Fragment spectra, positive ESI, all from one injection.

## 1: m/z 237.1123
95.0857 [11] (C7H11+ loss of C6H6O4) | 105.0338 [11] (C7H5O+ loss of C6H12O3) | 111.0443 [22] (C6H7O2+ loss of C7H10O2) | 121.1014 [11] | 153.0547 [19] (C8H9O3+ loss of C5H8O) | 163.1121 [13] (C11H15O+ loss of C2H2O3) | 181.1224 [17] (C11H17O2+ loss of C2O2) | 191.1067 [19] (C12H15O2+ loss of CH2O2) | 209.1174 [100] (C12H17O3+ loss of CO) | 219.1746 [16]
Best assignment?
The ion is C13H17O4+. Estimated probability 0.99. It comes off at 559 s.

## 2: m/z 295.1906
85.0286 [96] (C4H5O2+) | 101.0234 [30] (C4H5O3+ loss of C13H22O) | 133.1013 [17] (C10H13+ loss of C7H14O4) | 139.1118 [23] (C9H15O+ loss of C8H12O3) | 161.0963 [16] (C11H13O+ loss of C6H14O3) | 175.1119 [46] (C12H15O+ loss of C5H12O3) | 193.1224 [36] (C12H17O2+ loss of C5H10O2) | 203.1068 [17] | 221.1175 [100] (C13H17O3+ loss of C4H10O) | 280.1546 [19]
Annotation?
C17H27O4+; most likely C17H26O4 as [M+H]+. No structure assigned. Estimated probability 0.86. It comes off at 582 s.

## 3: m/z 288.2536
88.0759 [100] (C4H10NO+) | 95.0491 [7] (C6H7O+ loss of C10H27NO2) | 104.0707 [8] (C4H10NO2+ loss of C12H24O) | 106.0864 [23] (C4H12NO2+ loss of C12H22O) | 211.1694 [10] (C13H23O2+ loss of C3H11NO) | 221.1540 [31] | 227.2009 [60] (C14H27O2+ loss of C2H7NO) | 239.1645 [51] | 271.1908 [11] | 288.2540 [35] (C16H34NO3+ (precursor))
Annotation?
C16H34NO3+; most likely C16H33NO3 as [M+H]+. No structure assigned. Likely class: Fatty Acyls. Estimated probability 0.97. It comes off at 565 s.

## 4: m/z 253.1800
81.0701 [32] (C6H9+ loss of C9H16O3) | 95.0493 [34] (C6H7O+ loss of C9H18O2) | 95.0857 [37] (C7H11+ loss of C8H14O3) | 105.0336 [75] (C7H5O+ loss of C8H20O2) | 119.0855 [33] (C9H11+ loss of C6H14O3) | 169.0861 [100] (C9H13O3+ loss of C6H12) | 175.0754 [30] | 235.1129 [41] | 235.1695 [61] (C15H23O2+ loss of H2O) | 253.1801 [43] (C15H25O3+ (precursor))
Annotation?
The ion is C15H25O3+. Estimated probability 1.00. It comes off at 592 s.

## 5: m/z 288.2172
95.0856 [12] (C7H11+ loss of C8H19NO4) | 109.1015 [16] (C8H13+ loss of C7H17NO4) | 175.1482 [11] (C13H19+ loss of C2H11NO4) | 189.1639 [12] (C14H21+ loss of CH9NO4) | 199.1481 [10] (C15H19+ loss of H11NO4) | 207.1748 [12] (C14H23O+ loss of CH7NO3) | 235.1696 [93] (C15H23O2+ loss of 2 H2O + NH3) | 239.1646 [100] (C14H23O3+ loss of CH7NO) | 253.1801 [22] (C15H25O3+ loss of H2O + NH3) | 271.1906 [22] (C15H27O4+ loss of NH3)
What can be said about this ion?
The ion is C15H30NO4+. Estimated probability 1.00. It comes off at 538 s.

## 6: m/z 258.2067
81.0701 [11] (C6H9+ loss of C8H19NO3) | 95.0856 [10] (C7H11+ loss of C7H17NO3) | 107.0857 [11] (C8H11+ loss of C6H17NO3) | 121.1013 [9] | 163.1483 [22] (C12H19+ loss of C2H9NO3) | 173.1326 [9] (C13H17+ loss of CH11NO3) | 180.1748 [34] (C12H22N+ loss of C2H6O3) | 181.1588 [9] (C12H21O+ loss of C2H7NO2) | 208.1698 [12] (C13H22NO+ loss of CH6O2) | 226.1805 [100] (C13H24NO2+ loss of CH4O)
What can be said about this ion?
The ion is C14H28NO3+. Likely class: Fatty Acyls. Estimated probability 1.00. It comes off at 551 s.

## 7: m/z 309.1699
95.0858 [6] (C7H11+) | 101.0234 [9] | 107.0856 [7] (C8H11+) | 121.1014 [6] | 207.1019 [28] | 263.1646 [88] (C16H23O3+ loss of CH2O2) | 273.1854 [5] | 291.1597 [83] (C17H23O4+ loss of H2O) | 291.1954 [7] | 309.1703 [100] (C17H25O5+ (precursor))
Identity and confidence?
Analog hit: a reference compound | CC(C(=O)O)=C1CCC2(C)CCC(O)C(C)C2C1=O | [M+H]+ | delta +42.0106 | +C2H2O. 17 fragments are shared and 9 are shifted. That gives C17H24O5 ([M+H]+). The link is tentative. It comes off at 558 s.

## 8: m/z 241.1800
81.0702 [26] (C6H9+ loss of C8H16O3) | 107.0855 [28] (C8H11+ loss of C6H14O3) | 121.1013 [23] | 133.1014 [40] | 147.1168 [28] (C11H15+ loss of C3H10O3) | 149.1327 [58] (C11H17+ loss of C3H8O3) | 177.1639 [37] (C13H21+ loss of CH2O2 + H2O) | 187.1488 [25] (C14H19+ loss of 3 H2O) | 205.1589 [33] (C14H21O+ loss of 2 H2O) | 223.1695 [100] (C14H23O2+ loss of H2O)
What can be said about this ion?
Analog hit: FA 18:2;O | [M+H]+ | delta -56.0626 | -C4H8. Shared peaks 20, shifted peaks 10. Ion C14H25O3+, neutral C14H24O3. Treat the relationship as a lead only. It comes off at 529 s.

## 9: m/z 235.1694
95.0492 [21] (C6H7O+ loss of C9H16O) | 95.0857 [15] (C7H11+ loss of C8H12O2) | 113.0598 [100] (C6H9O2+ loss of C9H14) | 123.0804 [15] (C8H11O+ loss of C7H12O) | 133.1012 [16] (C10H13+ loss of C5H10O2) | 137.0962 [18] (C9H13O+ loss of C6H10O) | 189.1640 [24] (C14H21+ loss of CH2O2) | 199.1485 [20] (C15H19+ loss of 2 H2O) | 217.1592 [16] (C15H21O+ loss of H2O) | 235.1692 [40] (C15H23O2+ (precursor))
Which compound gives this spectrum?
The ion is C15H23O2+. Estimated probability 1.00. It comes off at 535 s.

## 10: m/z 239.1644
81.0700 [13] (C6H9+ loss of C8H14O3) | 95.0493 [18] (C6H7O+ loss of C8H16O2) | 95.0857 [16] (C7H11+ loss of C7H12O3) | 105.0336 [100] (C7H5O+ loss of C7H18O2) | 109.0650 [18] (C7H9O+ loss of C7H14O2) | 119.0857 [14] (C9H11+ loss of C5H12O3) | 161.1326 [15] (C12H17+ loss of C2H6O3) | 163.0755 [71] | 221.1538 [25] (C14H21O2+ loss of H2O) | 239.1639 [24] (C14H23O3+ (precursor))
What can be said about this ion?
The ion is C14H23O3+. Estimated probability 0.96. It comes off at 567 s.

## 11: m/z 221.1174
95.0492 [5] (C6H7O+ loss of C7H10O2) | 125.0598 [11] (C7H9O2+ loss of C6H8O) | 133.1012 [8] (C10H13+ loss of C3H4O3) | 137.0598 [61] (C8H9O2+ loss of C5H8O) | 151.1118 [11] (C10H15O+ loss of C3H2O2) | 161.0962 [11] (C11H13O+ loss of C2H4O2) | 165.0547 [50] (C9H9O3+ loss of C4H8) | 175.1119 [11] (C12H15O+ loss of CH2O2) | 193.1224 [31] (C12H17O2+ loss of CO) | 221.1174 [100] (C13H17O3+ (precursor))
Which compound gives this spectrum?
The ion is C13H17O3+. Estimated probability 1.00. It comes off at 612 s.

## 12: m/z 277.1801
85.1014 [9] (C6H13+ loss of C11H12O3) | 89.0598 [46] | 133.0860 [8] | 147.0442 [100] (C9H7O2+ loss of C8H18O) | 151.0967 [11] | 165.0548 [94] (C9H9O3+ loss of C8H16) | 203.1068 [18] (C13H15O2+ loss of C4H10O) | 221.1175 [36] (C13H17O3+ loss of C4H8) | 259.1696 [5] (C17H23O2+ loss of H2O)
Best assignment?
The ion is C17H25O3+. Estimated probability 1.00. It comes off at 602 s.

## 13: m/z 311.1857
95.0855 [5] (C7H11+) | 153.0548 [10] (C8H9O3+ loss of C9H18O2) | 181.0496 [5] (C9H9O4+ loss of C8H18O) | 181.1224 [6] (C11H17O2+ loss of C6H10O3) | 191.1067 [5] (C12H15O2+ loss of C5H12O3) | 209.1175 [100] (C12H17O3+ loss of C5H10O2) | 237.1122 [62] (C13H17O4+ loss of C4H10O) | 255.1232 [9] (C13H19O5+ loss of C4H8) | 266.1836 [14] | 293.1750 [6] (C17H25O4+ loss of H2O)
Identity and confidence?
Ion formula probably C17H27O5+. Estimated probability 0.89. It comes off at 568 s.

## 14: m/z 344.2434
95.0856 [45] (C7H11+) | 109.1013 [40] (C8H13+) | 123.0805 [29] (C8H11O+) | 151.0753 [42] (C9H11O2+ loss of C9H23NO3) | 213.1641 [38] (C16H21+ loss of C2H13NO5) | 231.1743 [33] (C16H23O+ loss of C2H11NO4) | 249.1852 [62] (C16H25O2+ loss of C2H9NO3) | 259.1703 [38] (C17H23O2+ loss of CH11NO3) | 277.1801 [100] (C17H25O3+ loss of CH9NO2) | 295.1903 [70] (C17H27O4+ loss of CH7NO)
Identity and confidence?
The ion is C18H34NO5+. Estimated probability 1.00. It comes off at 574 s.

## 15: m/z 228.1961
81.0701 [40] (C6H9+ loss of C7H17NO2) | 83.0857 [34] (C6H11+ loss of C7H15NO2) | 95.0856 [100] (C7H11+ loss of C6H15NO2) | 97.1013 [27] (C7H13+ loss of C6H13NO2) | 109.1013 [62] (C8H13+ loss of C5H13NO2) | 119.0857 [28] (C9H11+ loss of C4H15NO2) | 133.1013 [33] (C10H13+ loss of C3H13NO2) | 147.1170 [17] (C11H15+ loss of C2H11NO2) | 175.1484 [87] (C13H19+ loss of 2 H2O + NH3) | 193.1589 [27] (C13H21O+ loss of H2O + NH3)
What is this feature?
The ion is C13H26NO2+. Likely class: Fatty Acyls. Estimated probability 1.00. It comes off at 567 s.

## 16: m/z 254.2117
81.0701 [23] (C6H9+ loss of C9H19NO2) | 95.0856 [39] (C7H11+ loss of C8H17NO2) | 107.0856 [20] (C8H11+ loss of C7H17NO2) | 109.1013 [35] (C8H13+ loss of C7H15NO2) | 121.1013 [25] | 127.1118 [24] (C8H15O+ loss of C7H13NO) | 135.1168 [26] (C10H15+ loss of C5H13NO2) | 152.1434 [22] (C10H18N+ loss of C5H10O2) | 208.2061 [73] (C14H26N+ loss of CH2O2) | 254.2114 [100] (C15H28NO2+ (precursor))
What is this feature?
The ion is C15H28NO2+. Estimated probability 0.99. It comes off at 528 s.

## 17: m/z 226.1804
81.0702 [40] (C6H9+ loss of C7H15NO2) | 83.0858 [29] (C6H11+ loss of C7H13NO2) | 91.0544 [36] (C7H7+ loss of C6H17NO2) | 95.0858 [29] (C7H11+ loss of C6H13NO2) | 101.0962 [39] (C6H13O+ loss of C7H11NO) | 107.0856 [26] (C8H11+ loss of C5H13NO2) | 121.1013 [21] | 163.1482 [37] (C12H19+ loss of CH5NO2) | 180.1749 [89] (C12H22N+ loss of CH2O2) | 226.1815 [100] (C13H24NO2+ (precursor))
What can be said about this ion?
The ion is C13H24NO2+. Estimated probability 1.00. It comes off at 553 s.

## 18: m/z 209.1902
83.0857 [21] (C6H11+ loss of C8H14O) | 84.9599 [24] | 95.0856 [56] (C7H11+ loss of C7H14O) | 107.0856 [36] (C8H11+ loss of C6H14O) | 109.1013 [30] (C8H13+ loss of C6H12O) | 121.1013 [22] | 125.0963 [48] (C8H13O+ loss of C6H12) | 135.1169 [47] (C10H15+ loss of C4H10O) | 153.1276 [100] (C10H17O+ loss of C4H8) | 209.1902 [98] (C14H25O+ (precursor))
Which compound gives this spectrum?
The ion is C14H25O+. Estimated probability 1.00. It comes off at 564 s.

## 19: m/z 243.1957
81.0701 [61] (C6H9+ loss of C8H18O3) | 83.0857 [46] (C6H11+ loss of C8H16O3) | 95.0856 [100] (C7H11+ loss of C7H16O3) | 97.1013 [36] (C7H13+ loss of C7H14O3) | 107.0857 [19] (C8H11+ loss of C6H16O3) | 109.1013 [71] (C8H13+ loss of C6H14O3) | 123.1169 [36] (C9H15+ loss of C5H12O3) | 133.1013 [18] (C10H13+ loss of C4H14O3) | 189.1640 [31] (C14H21+ loss of 3 H2O) | 243.1961 [43] (C14H27O3+ (precursor))
What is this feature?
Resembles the [M+H-H2O]+ spectrum of Brassylic acid (O=C(O)CCCCCCCCCCCC(=O)O, m/z 227.1642); the precursor differs by +CH4. 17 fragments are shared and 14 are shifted. Ion formula C14H27O3+. The scaffold is a hypothesis. It comes off at 579 s.

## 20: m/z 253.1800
95.0857 [21] (C7H11+ loss of C8H14O3) | 107.0856 [18] (C8H11+ loss of C7H14O3) | 109.1013 [17] (C8H13+ loss of C7H12O3) | 123.0805 [17] (C8H11O+ loss of C7H14O2) | 133.1013 [22] (C10H13+ loss of C5H12O3) | 137.0964 [17] (C9H13O+ loss of C6H12O2) | 189.1640 [25] (C14H21+ loss of CH2O2 + H2O) | 199.1483 [17] (C15H19+ loss of 3 H2O) | 207.1747 [21] (C14H23O+ loss of CH2O2) | 235.1696 [100] (C15H23O2+ loss of H2O)
What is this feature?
The ion is C15H25O3+. Estimated probability 1.00. It comes off at 536 s.

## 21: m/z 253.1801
95.0856 [31] (C7H11+ loss of C8H14O3) | 105.0336 [69] (C7H5O+ loss of C8H20O2) | 107.0858 [23] (C8H11+ loss of C7H14O3) | 109.1016 [22] (C8H13+ loss of C7H12O3) | 121.1014 [27] | 133.1016 [27] (C10H13+ loss of C5H12O3) | 189.1638 [30] (C14H21+ loss of CH2O2 + H2O) | 207.1751 [24] (C14H23O+ loss of CH2O2) | 235.0756 [40] | 235.1696 [100] (C15H23O2+ loss of H2O)
What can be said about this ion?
C15H25O3+; most likely C15H24O3 as [M+H]+. No structure assigned. Estimated probability 0.92. It comes off at 544 s.
Structure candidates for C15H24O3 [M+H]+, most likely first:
- 9-(3,5-dimethylfuran-2-yl)-nonanoic acid, Cc1cc(C)c(CCCCCCCCC(=O)O)o1 0.08
- 3-Methyl-5-propyl-2-furanheptanoic acid, CCCc1cc(C)c(CCCCCCC(=O)O)o1 0.04
- other 0.88

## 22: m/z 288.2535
88.0758 [49] (C4H10NO+) | 106.0864 [100] (C4H12NO2+ loss of C12H22O) | 227.2009 [24] (C14H27O2+ loss of C2H7NO) | 288.2536 [11] (C16H34NO3+ (precursor))
Annotation?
[M+H]+ of C16H33NO3: Lauryl diethanolamide, CCCCCCCCCCCC(=O)N(CCO)CCO, or an isomer much like it. Estimated probability 0.99. It comes off at 583 s.
Structure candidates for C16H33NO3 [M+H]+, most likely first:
- Lauryl diethanolamide, CCCCCCCCCCCC(=O)N(CCO)CCO 0.16
- other 0.84

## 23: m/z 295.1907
85.0286 [87] (C4H5O2+) | 101.0235 [30] (C4H5O3+ loss of C13H22O) | 121.1013 [16] | 133.1012 [20] (C10H13+ loss of C7H14O4) | 139.1118 [20] (C9H15O+ loss of C8H12O3) | 161.0961 [17] (C11H13O+ loss of C6H14O3) | 175.1119 [41] (C12H15O+ loss of C5H12O3) | 193.1225 [33] (C12H17O2+ loss of C5H10O2) | 221.1174 [100] (C13H17O3+ loss of C4H10O) | 239.1281 [17] (C13H19O4+ loss of C4H8)
Best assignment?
C17H27O4+; most likely C17H26O4 as [M+H]+. No structure assigned. Estimated probability 0.85. It comes off at 588 s.

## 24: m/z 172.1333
81.0701 [6] (C6H9+ loss of C3H9NO2) | 83.0857 [4] (C6H11+ loss of C3H7NO2) | 91.0543 [4] (C7H7+ loss of C2H11NO2) | 95.0856 [8] (C7H11+ loss of C2H7NO2) | 109.1013 [100] (C8H13+ loss of CH5NO2) | 111.0805 [5] (C7H11O+ loss of C2H7NO) | 119.0856 [9] (C9H11+ loss of 2 H2O + NH3) | 137.0962 [7] (C9H13O+ loss of H2O + NH3) | 155.1067 [13] (C9H15O2+ loss of NH3)
What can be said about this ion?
The ion is C9H18NO2+. Estimated probability 1.00. It comes off at 610 s.

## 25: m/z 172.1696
81.0701 [1] (C6H9+ loss of C4H13NO) | 88.0758 [28] (C4H10NO+ loss of C6H12) | 95.0856 [1] (C7H11+ loss of C3H11NO) | 102.0914 [15] (C5H12NO+ loss of C5H10) | 109.1013 [4] (C8H13+ loss of C2H9NO) | 116.1071 [4] (C6H14NO+ loss of C4H8) | 172.1697 [100] (C10H22NO+ (precursor))
Which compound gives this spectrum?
C10H22NO+; most likely C10H21NO as [M+H]+. No structure assigned. Estimated probability 1.00. It comes off at 546 s.
Structure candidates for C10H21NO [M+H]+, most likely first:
- Decanamide, CCCCCCCCCC(N)=O 0.20
- other 0.80

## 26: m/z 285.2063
81.0701 [31] (C6H9+) | 93.0700 [41] (C7H9+ loss of C9H20O4) | 95.0856 [36] (C7H11+ loss of C9H18O4) | 107.0856 [31] (C8H11+ loss of C8H18O4) | 121.1013 [60] | 133.1013 [34] (C10H13+ loss of C6H16O4) | 147.1170 [49] (C11H15+ loss of C5H14O4) | 203.1797 [51] (C15H23+ loss of CH6O4) | 249.1853 [100] (C16H25O2+ loss of 2 H2O) | 285.2069 [81] (C16H29O4+ (precursor))
Which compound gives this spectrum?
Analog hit: FA 18:2;O3 | [M+H-H2O]+ | delta -26.0157 | -C2H2. 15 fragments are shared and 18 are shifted. That gives C16H29O4+. The scaffold is a hypothesis. It comes off at 584 s.

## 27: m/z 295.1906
85.0286 [29] (C4H5O2+) | 101.0234 [11] (C4H5O3+ loss of C13H22O) | 133.1012 [10] (C10H13+ loss of C7H14O4) | 137.0598 [14] (C8H9O2+ loss of C9H18O2) | 165.0549 [12] (C9H9O3+ loss of C8H18O) | 175.1119 [20] (C12H15O+ loss of C5H12O3) | 193.1225 [68] (C12H17O2+ loss of C5H10O2) | 221.1176 [100] (C13H17O3+ loss of C4H10O) | 239.1281 [32] (C13H19O4+ loss of C4H8) | 277.2166 [13]
Identity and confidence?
The ion is C17H27O4+. Estimated probability 0.99. It comes off at 594 s.

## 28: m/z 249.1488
85.0650 [100] (C5H9O+ loss of C10H12O2) | 107.0493 [11] (C7H7O+ loss of C8H14O2) | 135.0806 [26] (C9H11O+ loss of C6H10O2) | 149.0599 [23] (C9H9O2+ loss of C6H12O) | 175.1120 [18] (C12H15O+ loss of C3H6O2)
What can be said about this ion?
The ion is C15H21O3+. Estimated probability 1.00. It comes off at 585 s.

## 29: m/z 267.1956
81.0701 [52] (C6H9+ loss of C10H18O3) | 95.0856 [62] (C7H11+ loss of C9H16O3) | 105.0337 [36] (C7H5O+ loss of C9H22O2) | 107.0857 [40] (C8H11+ loss of C8H16O3) | 109.1013 [42] (C8H13+ loss of C8H14O3) | 133.1016 [40] (C10H13+ loss of C6H14O3) | 203.1794 [45] (C15H23+ loss of CH2O2 + H2O) | 239.2009 [69] (C15H27O2+ loss of CO) | 249.1853 [57] (C16H25O2+ loss of H2O) | 267.1962 [100] (C16H27O3+ (precursor))
What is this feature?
The ion is C16H27O3+. Estimated probability 0.99. It comes off at 564 s.

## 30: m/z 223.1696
95.0858 [46] (C7H11+ loss of C7H12O2) | 105.0336 [73] (C7H5O+ loss of C7H18O) | 107.0856 [56] (C8H11+ loss of C6H12O2) | 123.0806 [42] (C8H11O+ loss of C6H12O) | 133.1013 [60] (C10H13+ loss of C4H10O2) | 147.1169 [62] (C11H15+ loss of C3H8O2) | 149.1326 [73] (C11H17+ loss of C3H6O2) | 187.1486 [47] (C14H19+ loss of 2 H2O) | 205.1590 [60] (C14H21O+ loss of H2O) | 223.1700 [100] (C14H23O2+ (precursor))
Identity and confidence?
The ion is C14H23O2+. Estimated probability 1.00. It comes off at 526 s.

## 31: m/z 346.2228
81.0702 [35] (C6H9+) | 95.0856 [37] (C7H11+) | 109.1011 [24] (C8H13+) | 113.0598 [100] (C6H9O2+) | 127.0756 [16] (C7H11O2+) | 227.2209 [18] | 265.2167 [61] | 275.2013 [20] | 290.1006 [23] | 293.2113 [36]
Which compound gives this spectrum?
The ion is C17H32NO6+. Another ion of the same compound would help confirm this. Estimated probability 0.92. It comes off at 567 s.

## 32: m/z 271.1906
81.0701 [27] (C6H9+ loss of C9H18O4) | 93.0700 [36] (C7H9+ loss of C8H18O4) | 95.0856 [32] (C7H11+ loss of C8H16O4) | 119.0857 [33] (C9H11+ loss of C6H16O4) | 121.1013 [31] | 133.1013 [58] (C10H13+ loss of C5H14O4) | 189.1639 [82] (C14H21+ loss of CH6O4) | 207.1745 [31] (C14H23O+ loss of CH2O2 + H2O) | 235.1695 [57] (C15H23O2+ loss of 2 H2O) | 271.1908 [100] (C15H27O4+ (precursor))
Identity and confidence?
The ion is C15H27O4+. Estimated probability 1.00. It comes off at 559 s.

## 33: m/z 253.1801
95.0856 [63] (C7H11+ loss of C8H14O3) | 107.0856 [40] (C8H11+ loss of C7H14O3) | 119.0857 [47] (C9H11+ loss of C6H14O3) | 133.1010 [44] (C10H13+ loss of C5H12O3) | 135.1170 [54] (C10H15+ loss of C5H10O3) | 189.1641 [57] (C14H21+ loss of CH2O2 + H2O) | 217.1588 [39] (C15H21O+ loss of 2 H2O) | 225.1853 [45] (C14H25O2+ loss of CO) | 235.1692 [78] (C15H23O2+ loss of H2O) | 253.1797 [100] (C15H25O3+ (precursor))
What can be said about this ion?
The ion is C15H25O3+. Estimated probability 1.00. It comes off at 528 s.

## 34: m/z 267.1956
81.0701 [26] (C6H9+ loss of C10H18O3) | 91.0543 [30] (C7H7+ loss of C9H20O3) | 93.0700 [27] (C7H9+ loss of C9H18O3) | 95.0492 [58] (C6H7O+ loss of C10H20O2) | 95.0856 [26] (C7H11+ loss of C9H16O3) | 105.0701 [17] (C8H9+ loss of C8H18O3) | 107.0856 [27] (C8H11+ loss of C8H16O3) | 121.1012 [17] | 249.1853 [100] (C16H25O2+ loss of H2O) | 267.1956 [55] (C16H27O3+ (precursor))
What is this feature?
The ion is C16H27O3+. Estimated probability 1.00. It comes off at 547 s.

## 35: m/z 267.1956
81.0701 [47] (C6H9+ loss of C10H18O3) | 93.0701 [26] (C7H9+ loss of C9H18O3) | 95.0856 [67] (C7H11+ loss of C9H16O3) | 107.0855 [36] (C8H11+ loss of C8H16O3) | 109.1013 [29] (C8H13+ loss of C8H14O3) | 121.1014 [30] | 203.1796 [28] (C15H23+ loss of CH2O2 + H2O) | 239.2008 [60] (C15H27O2+ loss of CO) | 249.1853 [42] (C16H25O2+ loss of H2O) | 267.1959 [100] (C16H27O3+ (precursor))
Which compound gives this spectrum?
The ion is C16H27O3+. Estimated probability 0.99. It comes off at 556 s.

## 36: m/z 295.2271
79.0545 [29] (C6H7+) | 93.0700 [35] (C7H9+) | 105.0702 [31] (C8H9+ loss of C10H22O3) | 107.0857 [76] (C8H11+ loss of C10H20O3) | 121.1014 [39] | 131.0857 [66] (C10H11+ loss of C8H20O3) | 149.0965 [44] (C10H13O+ loss of C8H18O2) | 151.1122 [29] (C10H15O+ loss of C8H16O2) | 277.2164 [100] (C18H29O2+ loss of H2O) | 295.2265 [78] (C18H31O3+ (precursor))
Identity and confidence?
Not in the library, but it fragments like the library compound (CC1=C(CCC(C)CC(=O)O)C2(C)CCCC(C)(C)C2C(=O)C1) offset by -26.0157 = -C2H2. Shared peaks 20, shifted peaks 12. Ion C18H31O3+, neutral C18H30O3. The scaffold is a hypothesis. It comes off at 542 s.

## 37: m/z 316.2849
81.0702 [20] (C6H9+) | 95.0856 [21] (C7H11+) | 109.1013 [24] (C8H13+) | 121.1013 [27] | 135.1169 [30] (C10H15+ loss of C8H23NO3) | 217.1953 [25] (C16H25+ loss of C2H13NO3) | 250.2533 [19] (C17H32N+ loss of CH6O3) | 263.2011 [17] | 278.2478 [17] | 280.2639 [100] (C18H34NO+ loss of 2 H2O)
Identity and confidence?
The ion is C18H38NO3+. Estimated probability 0.99. It comes off at 550 s.

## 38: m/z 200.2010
83.0857 [1] (C6H11+ loss of C6H15NO) | 88.0759 [17] (C4H10NO+ loss of C8H16) | 95.0856 [1] (C7H11+ loss of C5H15NO) | 100.0756 [1] (C5H10NO+ loss of C7H16) | 102.0915 [11] (C5H12NO+ loss of C7H14) | 116.1071 [3] (C6H14NO+ loss of C6H12) | 130.1227 [1] (C7H16NO+ loss of C5H10) | 200.2011 [100] (C12H26NO+ (precursor))
Annotation?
The ion is C12H26NO+. Estimated probability 1.00. It comes off at 610 s.

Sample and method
Source given for the study: environmental samples
Mass spectrometer: Q Exactive
Extract: solid phase extraction (PPL), methanol
Method: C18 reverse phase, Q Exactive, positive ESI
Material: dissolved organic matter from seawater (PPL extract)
Data set: Lab ETNP 2017 and 2018
Repository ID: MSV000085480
